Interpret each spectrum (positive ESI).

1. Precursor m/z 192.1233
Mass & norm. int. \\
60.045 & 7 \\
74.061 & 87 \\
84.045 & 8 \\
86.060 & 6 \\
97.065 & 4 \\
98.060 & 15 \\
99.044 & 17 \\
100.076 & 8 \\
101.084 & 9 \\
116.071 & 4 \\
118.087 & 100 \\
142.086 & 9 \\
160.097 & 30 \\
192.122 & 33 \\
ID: The ion is C8H18NO4+. (p = 1.00). Observed at 47 s.
Assigned peaks: 60.045 = C2H6NO+ | 74.061 = C3H8NO+ | 84.045 = C4H6NO+ | 86.060 = C4H8NO+ | 97.065 = C6H9O+ (loss of C2H9NO3) | 98.060 = C5H8NO+ (loss of C3H10O3) | 99.044 = C5H7O2+ (loss of C3H11NO2) | 100.076 = C5H10NO+ (loss of C3H8O3) | 116.071 = C5H10NO2+ (loss of C3H8O2) | 118.087 = C5H12NO2+ (loss of C3H6O2) | 142.086 = C7H12NO2+ (loss of CH6O2) | 160.097 = C7H14NO3+ (loss of CH4O) | 192.122 = precursor

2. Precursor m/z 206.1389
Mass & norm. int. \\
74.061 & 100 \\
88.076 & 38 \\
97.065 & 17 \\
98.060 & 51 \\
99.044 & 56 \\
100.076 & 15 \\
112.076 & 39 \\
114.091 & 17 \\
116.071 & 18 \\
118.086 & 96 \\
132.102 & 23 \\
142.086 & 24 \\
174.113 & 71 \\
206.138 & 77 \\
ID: The ion is C9H20NO4+. (p = 1.00). Observed at 48 s.
Assigned peaks: 74.061 = C3H8NO+ | 88.076 = C4H10NO+ | 97.065 = C6H9O+ | 98.060 = C5H8NO+ | 99.044 = C5H7O2+ | 100.076 = C5H10NO+ | 112.076 = C6H10NO+ (loss of C3H10O3) | 114.091 = C6H12NO+ (loss of C3H8O3) | 116.071 = C5H10NO2+ (loss of C4H10O2) | 118.086 = C5H12NO2+ (loss of C4H8O2) | 132.102 = C6H14NO2+ (loss of C3H6O2) | 142.086 = C7H12NO2+ (loss of C2H8O2) | 174.113 = C8H16NO3+ (loss of CH4O) | 206.138 = precursor

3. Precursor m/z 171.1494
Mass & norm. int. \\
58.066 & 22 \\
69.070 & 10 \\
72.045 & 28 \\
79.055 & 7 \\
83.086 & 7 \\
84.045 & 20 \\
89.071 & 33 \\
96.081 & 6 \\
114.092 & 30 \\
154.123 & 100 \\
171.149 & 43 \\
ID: The ion is C9H19N2O+. (p = 0.99). Observed at 48 s.
Assigned peaks: 58.066 = C3H8N+ | 69.070 = C5H9+ | 72.045 = C3H6NO+ (loss of C6H13N) | 79.055 = C6H7+ (loss of C3H12N2O) | 83.086 = C6H11+ (loss of C3H8N2O) | 84.045 = C4H6NO+ (loss of C5H13N) | 89.071 = C3H9N2O+ (loss of C6H10) | 96.081 = C6H10N+ (loss of C3H9NO) | 114.092 = C6H12NO+ (loss of C3H7N) | 154.123 = C9H16NO+ (loss of NH3) | 171.149 = precursor

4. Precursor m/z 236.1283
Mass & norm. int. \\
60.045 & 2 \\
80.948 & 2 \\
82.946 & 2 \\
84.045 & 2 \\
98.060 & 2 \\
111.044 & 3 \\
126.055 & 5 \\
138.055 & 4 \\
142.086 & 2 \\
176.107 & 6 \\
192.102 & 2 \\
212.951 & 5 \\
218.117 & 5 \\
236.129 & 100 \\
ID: The ion is C13H18NO3+. (p = 0.99). Observed at 50 s.
Assigned peaks: 60.045 = C2H6NO+ | 84.045 = C4H6NO+ | 98.060 = C5H8NO+ | 111.044 = C6H7O2+ | 126.055 = C6H8NO2+ | 138.055 = C7H8NO2+ (loss of C6H10O) | 142.086 = C7H12NO2+ (loss of C6H6O) | 176.107 = C11H14NO+ (loss of C2H4O2) | 192.102 = C11H14NO2+ (loss of C2H4O) | 218.117 = C13H16NO2+ (loss of H2O) | 236.129 = precursor

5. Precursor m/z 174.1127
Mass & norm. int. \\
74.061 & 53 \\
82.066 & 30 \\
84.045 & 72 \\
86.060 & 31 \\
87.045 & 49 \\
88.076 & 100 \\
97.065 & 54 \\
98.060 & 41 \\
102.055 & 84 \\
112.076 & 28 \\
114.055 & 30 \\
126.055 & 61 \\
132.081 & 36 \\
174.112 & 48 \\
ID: Best ion formula, uncertain: C8H16NO3+. (p = 0.84). Observed at 50 s.
Assigned peaks: 74.061 = C3H8NO+ | 82.066 = C5H8N+ (loss of C3H8O3) | 84.045 = C4H6NO+ (loss of C4H10O2) | 86.060 = C4H8NO+ (loss of C4H8O2) | 87.045 = C4H7O2+ (loss of C4H9NO) | 88.076 = C4H10NO+ (loss of C4H6O2) | 97.065 = C6H9O+ (loss of C2H7NO2) | 98.060 = C5H8NO+ (loss of C3H8O2) | 102.055 = C4H8NO2+ (loss of C4H8O) | 112.076 = C6H10NO+ (loss of C2H6O2) | 114.055 = C5H8NO2+ (loss of C3H8O) | 126.055 = C6H8NO2+ (loss of C2H8O) | 174.112 = precursor

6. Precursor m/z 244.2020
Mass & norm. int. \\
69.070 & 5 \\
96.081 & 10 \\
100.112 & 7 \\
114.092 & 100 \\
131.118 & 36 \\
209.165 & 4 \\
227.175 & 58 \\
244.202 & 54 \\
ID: The ion is C12H26N3O2+. (p = 1.00). Observed at 51 s.
Assigned peaks: 69.070 = C5H9+ | 96.081 = C6H10N+ | 100.112 = C6H14N+ | 114.092 = C6H12NO+ | 131.118 = C6H15N2O+ | 209.165 = C12H21N2O+ (loss of H2O + NH3) | 227.175 = C12H23N2O2+ (loss of NH3) | 244.202 = precursor

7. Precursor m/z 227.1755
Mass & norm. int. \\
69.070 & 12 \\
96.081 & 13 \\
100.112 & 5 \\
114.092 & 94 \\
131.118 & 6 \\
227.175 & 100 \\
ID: The ion is C12H23N2O2+. (p = 0.98). Observed at 52 s.
Assigned peaks: 69.070 = C5H9+ | 96.081 = C6H10N+ | 100.112 = C6H14N+ | 114.092 = C6H12NO+ | 131.118 = C6H15N2O+ (loss of C6H8O) | 227.175 = precursor

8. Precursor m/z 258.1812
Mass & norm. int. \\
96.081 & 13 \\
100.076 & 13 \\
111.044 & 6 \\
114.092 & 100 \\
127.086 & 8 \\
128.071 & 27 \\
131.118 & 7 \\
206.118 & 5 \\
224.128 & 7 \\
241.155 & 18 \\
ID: Likely formula C12H23N3O3 ([M+H]+, ion C12H24N3O3+). (p = 0.85). Observed at 53 s.
Assigned peaks: 96.081 = C6H10N+ | 100.076 = C5H10NO+ | 111.044 = C6H7O2+ | 114.092 = C6H12NO+ | 127.086 = C6H11N2O+ | 128.071 = C6H10NO2+ | 131.118 = C6H15N2O+ | 241.155 = C12H21N2O3+ (loss of NH3)

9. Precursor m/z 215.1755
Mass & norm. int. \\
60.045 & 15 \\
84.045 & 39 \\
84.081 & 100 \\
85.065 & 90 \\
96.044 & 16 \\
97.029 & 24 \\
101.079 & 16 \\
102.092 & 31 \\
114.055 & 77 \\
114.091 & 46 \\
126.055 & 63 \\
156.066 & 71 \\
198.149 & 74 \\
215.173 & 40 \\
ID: Likely formula C11H22N2O2 ([M+H]+, ion C11H23N2O2+). (p = 0.94). Observed at 53 s.
Assigned peaks: 60.045 = C2H6NO+ | 84.045 = C4H6NO+ | 84.081 = C5H10N+ | 85.065 = C5H9O+ | 96.044 = C5H6NO+ | 97.029 = C5H5O2+ | 102.092 = C5H12NO+ | 114.055 = C5H8NO2+ | 114.091 = C6H12NO+ | 198.149 = C11H20NO2+ (loss of NH3)
Structure candidates for C11H22N2O2 [M+H]+, most likely first: 6-amino-N-(4-oxopentyl)hexanamide, CC(=O)CCCNC(=O)CCCCCN (43%) | not listed (57%)

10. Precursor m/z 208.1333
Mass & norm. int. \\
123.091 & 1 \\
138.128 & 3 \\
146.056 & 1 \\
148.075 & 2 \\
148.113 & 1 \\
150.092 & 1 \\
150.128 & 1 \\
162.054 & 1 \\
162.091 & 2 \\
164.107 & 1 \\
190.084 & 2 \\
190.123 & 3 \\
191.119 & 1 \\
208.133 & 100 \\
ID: The ion is C12H18NO2+. (p = 0.96). Observed at 54 s.
Assigned peaks: 138.128 = C9H16N+ (loss of C3H2O2) | 148.113 = C10H14N+ (loss of C2H4O2) | 150.092 = C9H12NO+ (loss of C3H6O) | 150.128 = C10H16N+ (loss of C2H2O2) | 162.091 = C10H12NO+ (loss of C2H6O) | 164.107 = C10H14NO+ (loss of C2H4O) | 190.123 = C12H16NO+ (loss of H2O) | 208.133 = precursor

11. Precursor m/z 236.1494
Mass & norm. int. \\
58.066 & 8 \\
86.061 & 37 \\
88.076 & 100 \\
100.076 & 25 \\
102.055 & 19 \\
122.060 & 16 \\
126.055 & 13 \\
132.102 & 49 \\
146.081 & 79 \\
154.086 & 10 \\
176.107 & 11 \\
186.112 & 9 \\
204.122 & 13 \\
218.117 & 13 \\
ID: Best ion formula, uncertain: C10H22NO5+. (p = 0.56). Observed at 55 s.
Assigned peaks: 58.066 = C3H8N+ | 86.061 = C4H8NO+ | 88.076 = C4H10NO+ | 100.076 = C5H10NO+ | 102.055 = C4H8NO2+ | 122.060 = C7H8NO+ | 126.055 = C6H8NO2+ | 132.102 = C6H14NO2+ | 146.081 = C6H12NO3+ (loss of C4H10O2) | 154.086 = C8H12NO2+ (loss of C2H10O3) | 186.112 = C9H16NO3+ (loss of CH6O2)

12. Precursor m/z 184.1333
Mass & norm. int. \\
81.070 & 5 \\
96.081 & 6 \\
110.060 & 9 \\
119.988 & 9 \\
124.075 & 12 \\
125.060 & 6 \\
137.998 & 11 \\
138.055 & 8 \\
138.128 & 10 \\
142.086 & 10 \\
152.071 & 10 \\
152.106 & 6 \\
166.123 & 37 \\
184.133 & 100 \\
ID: The ion is C10H18NO2+. (p = 0.97). Observed at 56 s.
Assigned peaks: 81.070 = C6H9+ | 96.081 = C6H10N+ (loss of C4H8O2) | 110.060 = C6H8NO+ (loss of C4H10O) | 124.075 = C7H10NO+ (loss of C3H8O) | 125.060 = C7H9O2+ (loss of C3H9N) | 138.128 = C9H16N+ (loss of CH2O2) | 142.086 = C7H12NO2+ (loss of C3H6) | 152.106 = C9H14NO+ (loss of CH4O) | 166.123 = C10H16NO+ (loss of H2O) | 184.133 = precursor

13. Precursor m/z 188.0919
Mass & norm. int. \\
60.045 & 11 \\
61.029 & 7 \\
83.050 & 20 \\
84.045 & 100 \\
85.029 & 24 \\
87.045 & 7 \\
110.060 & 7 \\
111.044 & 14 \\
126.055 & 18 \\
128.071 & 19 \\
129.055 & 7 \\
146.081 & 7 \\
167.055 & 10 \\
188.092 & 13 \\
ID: The ion is C8H14NO4+. Likely class: Organooxygen compounds. (p = 1.00). Observed at 56 s.
Assigned peaks: 60.045 = C2H6NO+ | 61.029 = C2H5O2+ | 83.050 = C5H7O+ | 84.045 = C4H6NO+ | 85.029 = C4H5O2+ | 87.045 = C4H7O2+ | 110.060 = C6H8NO+ (loss of C2H6O3) | 111.044 = C6H7O2+ (loss of C2H7NO2) | 126.055 = C6H8NO2+ (loss of C2H6O2) | 128.071 = C6H10NO2+ (loss of C2H4O2) | 129.055 = C6H9O3+ (loss of C2H5NO) | 146.081 = C6H12NO3+ (loss of C2H2O) | 188.092 = precursor

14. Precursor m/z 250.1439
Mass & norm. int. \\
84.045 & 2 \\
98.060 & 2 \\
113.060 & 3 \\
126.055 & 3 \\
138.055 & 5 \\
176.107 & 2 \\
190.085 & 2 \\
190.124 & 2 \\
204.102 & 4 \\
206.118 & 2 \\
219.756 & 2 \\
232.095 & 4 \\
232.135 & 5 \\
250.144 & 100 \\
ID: The ion is C14H20NO3+. (p = 0.95). Observed at 56 s.
Assigned peaks: 84.045 = C4H6NO+ | 98.060 = C5H8NO+ | 113.060 = C6H9O2+ | 126.055 = C6H8NO2+ | 138.055 = C7H8NO2+ | 176.107 = C11H14NO+ (loss of C3H6O2) | 190.124 = C12H16NO+ (loss of C2H4O2) | 204.102 = C12H14NO2+ (loss of C2H6O) | 206.118 = C12H16NO2+ (loss of C2H4O) | 232.135 = C14H18NO2+ (loss of H2O) | 250.144 = precursor

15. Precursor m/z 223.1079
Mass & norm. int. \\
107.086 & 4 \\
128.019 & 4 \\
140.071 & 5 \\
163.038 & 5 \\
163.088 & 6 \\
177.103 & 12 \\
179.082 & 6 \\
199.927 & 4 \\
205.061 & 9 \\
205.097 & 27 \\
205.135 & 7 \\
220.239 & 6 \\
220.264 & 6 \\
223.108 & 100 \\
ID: The ion is C11H15N2O3+. (p = 0.96). Observed at 58 s.
Assigned peaks: 107.086 = C8H11+ | 140.071 = C7H10NO2+ (loss of C4H5NO) | 163.088 = C9H11N2O+ (loss of C2H4O2) | 177.103 = C10H13N2O+ (loss of CH2O2) | 179.082 = C9H11N2O2+ (loss of C2H4O) | 205.097 = C11H13N2O2+ (loss of H2O) | 223.108 = precursor

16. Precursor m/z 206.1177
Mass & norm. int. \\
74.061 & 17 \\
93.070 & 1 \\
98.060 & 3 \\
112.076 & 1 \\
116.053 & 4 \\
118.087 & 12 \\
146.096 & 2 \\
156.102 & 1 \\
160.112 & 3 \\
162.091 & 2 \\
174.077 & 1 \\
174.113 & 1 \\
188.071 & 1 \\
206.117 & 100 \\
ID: The ion is C12H16NO2+. (p = 0.95). Observed at 59 s.
Assigned peaks: 74.061 = C3H8NO+ | 93.070 = C7H9+ | 98.060 = C5H8NO+ | 112.076 = C6H10NO+ (loss of C6H6O) | 118.087 = C5H12NO2+ (loss of C7H4) | 146.096 = C10H12N+ (loss of C2H4O2) | 156.102 = C8H14NO2+ (loss of C4H2) | 160.112 = C11H14N+ (loss of CH2O2) | 206.117 = precursor

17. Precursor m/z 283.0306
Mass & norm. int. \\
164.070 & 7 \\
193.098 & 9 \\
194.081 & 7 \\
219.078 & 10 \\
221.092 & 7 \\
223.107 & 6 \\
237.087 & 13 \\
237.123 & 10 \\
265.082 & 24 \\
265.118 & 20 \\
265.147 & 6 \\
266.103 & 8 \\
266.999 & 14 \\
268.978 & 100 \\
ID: No annotation. Observed at 59 s.

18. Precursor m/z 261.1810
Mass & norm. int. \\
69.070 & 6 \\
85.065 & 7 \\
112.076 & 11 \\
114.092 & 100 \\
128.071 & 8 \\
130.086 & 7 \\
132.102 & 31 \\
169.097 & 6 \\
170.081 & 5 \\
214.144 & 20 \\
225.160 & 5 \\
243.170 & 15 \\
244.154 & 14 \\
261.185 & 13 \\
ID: Likely formula C12H24N2O4 ([M+H]+, ion C12H25N2O4+). (p = 0.97). Observed at 59 s.
Assigned peaks: 69.070 = C5H9+ | 85.065 = C5H9O+ | 112.076 = C6H10NO+ | 114.092 = C6H12NO+ | 128.071 = C6H10NO2+ | 130.086 = C6H12NO2+ | 132.102 = C6H14NO2+ | 214.144 = C11H20NO3+ (loss of CH5NO) | 225.160 = C12H21N2O2+ (loss of 2 H2O) | 243.170 = C12H23N2O3+ (loss of H2O) | 244.154 = C12H22NO4+ (loss of NH3) | 261.185 = precursor

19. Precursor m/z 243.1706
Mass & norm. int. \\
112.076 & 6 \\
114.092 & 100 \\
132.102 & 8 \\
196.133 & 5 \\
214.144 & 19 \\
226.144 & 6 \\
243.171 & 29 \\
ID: The ion is C12H23N2O3+. (p = 1.00). Observed at 61 s.
Assigned peaks: 112.076 = C6H10NO+ | 114.092 = C6H12NO+ | 132.102 = C6H14NO2+ | 196.133 = C11H18NO2+ (loss of CH5NO) | 214.144 = C11H20NO3+ (loss of CH3N) | 226.144 = C12H20NO3+ (loss of NH3) | 243.171 = precursor

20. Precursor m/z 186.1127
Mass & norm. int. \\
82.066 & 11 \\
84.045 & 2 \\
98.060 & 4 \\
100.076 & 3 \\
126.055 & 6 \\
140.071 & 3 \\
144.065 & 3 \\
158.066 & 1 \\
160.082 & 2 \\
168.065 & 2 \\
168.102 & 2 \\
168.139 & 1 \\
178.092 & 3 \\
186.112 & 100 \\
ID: The ion is C9H16NO3+. (p = 0.99). Observed at 61 s.
Assigned peaks: 82.066 = C5H8N+ | 84.045 = C4H6NO+ | 98.060 = C5H8NO+ (loss of C4H8O2) | 100.076 = C5H10NO+ (loss of C4H6O2) | 126.055 = C6H8NO2+ (loss of C3H8O) | 140.071 = C7H10NO2+ (loss of C2H6O) | 144.065 = C6H10NO3+ (loss of C3H6) | 168.102 = C9H14NO2+ (loss of H2O) | 186.112 = precursor

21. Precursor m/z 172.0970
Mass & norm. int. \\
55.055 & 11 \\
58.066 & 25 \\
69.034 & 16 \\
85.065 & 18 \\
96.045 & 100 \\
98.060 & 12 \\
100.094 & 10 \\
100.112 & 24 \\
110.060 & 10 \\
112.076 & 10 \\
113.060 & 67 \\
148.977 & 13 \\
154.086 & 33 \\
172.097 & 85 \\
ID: The ion is C8H14NO3+. (p = 0.99). Observed at 64 s.
Assigned peaks: 55.055 = C4H7+ | 58.066 = C3H8N+ | 69.034 = C4H5O+ | 85.065 = C5H9O+ (loss of C3H5NO2) | 96.045 = C5H6NO+ (loss of C3H8O2) | 98.060 = C5H8NO+ (loss of C3H6O2) | 100.112 = C6H14N+ (loss of C2O3) | 110.060 = C6H8NO+ (loss of C2H6O2) | 112.076 = C6H10NO+ (loss of C2H4O2) | 113.060 = C6H9O2+ (loss of C2H5NO) | 154.086 = C8H12NO2+ (loss of H2O) | 172.097 = precursor

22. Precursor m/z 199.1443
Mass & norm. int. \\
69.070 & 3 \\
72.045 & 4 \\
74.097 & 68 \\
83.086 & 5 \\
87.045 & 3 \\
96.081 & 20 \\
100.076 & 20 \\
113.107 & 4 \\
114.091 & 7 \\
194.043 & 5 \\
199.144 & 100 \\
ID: The ion is C10H19N2O2+. (p = 0.97). Observed at 65 s.
Assigned peaks: 69.070 = C5H9+ | 72.045 = C3H6NO+ | 74.097 = C4H12N+ | 83.086 = C6H11+ | 87.045 = C4H7O2+ | 96.081 = C6H10N+ | 100.076 = C5H10NO+ (loss of C5H9NO) | 113.107 = C6H13N2+ (loss of C4H6O2) | 114.091 = C6H12NO+ (loss of C4H7NO) | 199.144 = precursor

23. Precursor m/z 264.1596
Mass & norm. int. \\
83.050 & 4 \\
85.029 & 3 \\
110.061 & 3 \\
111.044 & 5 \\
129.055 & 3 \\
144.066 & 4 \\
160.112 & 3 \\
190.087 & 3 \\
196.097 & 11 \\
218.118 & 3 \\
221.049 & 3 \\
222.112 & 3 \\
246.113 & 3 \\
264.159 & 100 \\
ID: The ion is C15H22NO3+. (p = 0.95). Observed at 66 s.
Assigned peaks: 83.050 = C5H7O+ | 85.029 = C4H5O2+ | 110.061 = C6H8NO+ | 111.044 = C6H7O2+ | 129.055 = C6H9O3+ | 144.066 = C6H10NO3+ | 160.112 = C11H14N+ | 190.087 = C11H12NO2+ (loss of C4H10O) | 196.097 = C10H14NO3+ (loss of C5H8) | 218.118 = C13H16NO2+ (loss of C2H6O) | 222.112 = C12H16NO3+ (loss of C3H6) | 264.159 = precursor

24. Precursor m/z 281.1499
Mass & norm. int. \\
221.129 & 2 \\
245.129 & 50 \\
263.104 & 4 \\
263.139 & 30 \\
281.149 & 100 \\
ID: The ion is C14H21N2O4+. (p = 0.99). Observed at 68 s.
Assigned peaks: 221.129 = C12H17N2O2+ (loss of C2H4O2) | 245.129 = C14H17N2O2+ (loss of 2 H2O) | 281.149 = precursor
Structure candidates for C14H20N2O4 [M+H]+, most likely first: NCCCC(NC(Cc1ccccc1)C(=O)O)C(=O)O (16%) | 2,5-bis(propylamino)terephthalic acid, CCCNc1cc(C(=O)O)c(NCCC)cc1C(=O)O (9%) | not listed (75%)

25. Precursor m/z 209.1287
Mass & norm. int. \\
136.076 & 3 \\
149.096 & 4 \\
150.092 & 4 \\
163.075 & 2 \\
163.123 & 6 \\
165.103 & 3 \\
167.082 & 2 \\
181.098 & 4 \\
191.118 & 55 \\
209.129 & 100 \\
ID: The ion is C11H17N2O2+. (p = 0.99). Observed at 68 s.
Assigned peaks: 136.076 = C8H10NO+ (loss of C3H7NO) | 149.096 = C10H13O+ (loss of CH4N2O) | 150.092 = C9H12NO+ (loss of C2H5NO) | 163.075 = C10H11O2+ (loss of CH6N2) | 163.123 = C10H15N2+ (loss of CH2O2) | 165.103 = C9H13N2O+ (loss of C2H4O) | 167.082 = C8H11N2O2+ (loss of C3H6) | 181.098 = C9H13N2O2+ (loss of C2H4) | 191.118 = C11H15N2O+ (loss of H2O) | 209.129 = precursor

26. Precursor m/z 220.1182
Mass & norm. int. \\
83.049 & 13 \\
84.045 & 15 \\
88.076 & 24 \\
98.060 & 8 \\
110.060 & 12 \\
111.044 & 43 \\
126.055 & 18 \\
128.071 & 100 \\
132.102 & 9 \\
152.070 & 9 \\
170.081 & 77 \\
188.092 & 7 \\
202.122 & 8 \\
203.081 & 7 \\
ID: Likely formula C9H17NO5 ([M+H]+, ion C9H18NO5+). Likely class: Organooxygen compounds. (p = 0.97). Observed at 70 s.
Assigned peaks: 83.049 = C5H7O+ | 84.045 = C4H6NO+ | 88.076 = C4H10NO+ | 98.060 = C5H8NO+ | 110.060 = C6H8NO+ | 111.044 = C6H7O2+ | 126.055 = C6H8NO2+ (loss of C3H10O3) | 128.071 = C6H10NO2+ (loss of C3H8O3) | 132.102 = C6H14NO2+ (loss of C3H4O3) | 170.081 = C8H12NO3+ (loss of CH6O2) | 188.092 = C8H14NO4+ (loss of CH4O)

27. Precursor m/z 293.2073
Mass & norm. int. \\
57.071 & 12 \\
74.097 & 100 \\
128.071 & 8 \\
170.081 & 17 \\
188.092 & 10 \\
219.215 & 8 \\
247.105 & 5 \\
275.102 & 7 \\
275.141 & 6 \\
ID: The ion is C13H29N2O5+. Another ion of the same compound would help confirm this. (p = 0.93). Observed at 72 s.
Assigned peaks: 57.071 = C4H9+ | 74.097 = C4H12N+ | 128.071 = C6H10NO2+

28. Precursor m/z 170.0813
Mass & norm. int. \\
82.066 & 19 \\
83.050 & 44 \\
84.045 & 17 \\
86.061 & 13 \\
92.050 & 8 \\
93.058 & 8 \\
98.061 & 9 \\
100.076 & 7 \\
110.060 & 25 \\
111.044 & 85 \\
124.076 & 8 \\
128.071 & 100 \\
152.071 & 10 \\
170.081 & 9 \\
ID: The ion is C8H12NO3+. Possibly formed in the source. (p = 1.00). Observed at 72 s.
Assigned peaks: 82.066 = C5H8N+ (loss of C3H4O3) | 83.050 = C5H7O+ (loss of C3H5NO2) | 84.045 = C4H6NO+ (loss of C4H6O2) | 86.061 = C4H8NO+ (loss of C4H4O2) | 92.050 = C6H6N+ (loss of C2H6O3) | 98.061 = C5H8NO+ (loss of C3H4O2) | 100.076 = C5H10NO+ (loss of C3H2O2) | 110.060 = C6H8NO+ (loss of C2H4O2) | 111.044 = C6H7O2+ (loss of C2H5NO) | 124.076 = C7H10NO+ (loss of CH2O2) | 128.071 = C6H10NO2+ (loss of C2H2O) | 152.071 = C8H10NO2+ (loss of H2O) | 170.081 = precursor

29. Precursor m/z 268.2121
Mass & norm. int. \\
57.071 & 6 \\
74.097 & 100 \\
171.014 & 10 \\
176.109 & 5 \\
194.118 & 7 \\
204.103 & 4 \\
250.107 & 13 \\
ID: No confident match or formula. Observed at 72 s.

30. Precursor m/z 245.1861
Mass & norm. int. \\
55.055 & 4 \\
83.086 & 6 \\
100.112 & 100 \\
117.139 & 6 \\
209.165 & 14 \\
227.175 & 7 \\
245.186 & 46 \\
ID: Likely formula C12H24N2O3 ([M+H]+, ion C12H25N2O3+). (p = 0.99). Observed at 73 s.
Assigned peaks: 55.055 = C4H7+ | 83.086 = C6H11+ | 100.112 = C6H14N+ | 117.139 = C6H17N2+ | 209.165 = C12H21N2O+ (loss of 2 H2O) | 227.175 = C12H23N2O2+ (loss of H2O) | 245.186 = precursor
Structure candidates for C12H24N2O3 [M+H]+, most likely first: 6-(6-aminohexylamino)-6-oxohexanoic acid, NCCCCCCNC(=O)CCCCC(=O)O (in silico) (22%) | not listed (78%)

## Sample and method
Source given for the study: environmental samples
Mass spectrometer: Q Exactive HF
Preparation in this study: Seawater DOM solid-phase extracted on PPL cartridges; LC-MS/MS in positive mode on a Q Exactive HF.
Method: LC-MS/MS positive mode, Q Exactive HF
Extract: PPL solid-phase extraction
Material: seawater dissolved organic matter
Setting: incubation experiment E1
Study: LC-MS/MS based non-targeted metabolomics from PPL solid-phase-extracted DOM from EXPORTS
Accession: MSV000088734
